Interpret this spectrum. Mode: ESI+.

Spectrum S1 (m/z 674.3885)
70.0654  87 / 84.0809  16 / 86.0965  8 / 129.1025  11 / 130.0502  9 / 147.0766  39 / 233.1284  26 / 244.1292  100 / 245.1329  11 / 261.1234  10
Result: Fragments: 244.1292 C10H18N3O4+, 147.0766 C5H11N2O3+, 70.0654 C4H8N+. Ion formula C33H52N7O8+; adduct and structure open. Estimated probability 0.94. Observed at 2.2 min.

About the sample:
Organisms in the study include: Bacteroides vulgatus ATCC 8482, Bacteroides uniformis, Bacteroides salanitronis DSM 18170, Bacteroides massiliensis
Mass spectrometer: Q Exactive
Study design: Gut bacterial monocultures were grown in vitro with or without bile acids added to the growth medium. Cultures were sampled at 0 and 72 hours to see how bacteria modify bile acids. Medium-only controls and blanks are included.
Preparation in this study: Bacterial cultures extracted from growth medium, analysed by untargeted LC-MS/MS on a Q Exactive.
Strain: G010509575 | Faecalibacterium Prausnitzii ATCC 27768
Material: bacterial culture
Time: 0 h
Treatment: bile acids added
Data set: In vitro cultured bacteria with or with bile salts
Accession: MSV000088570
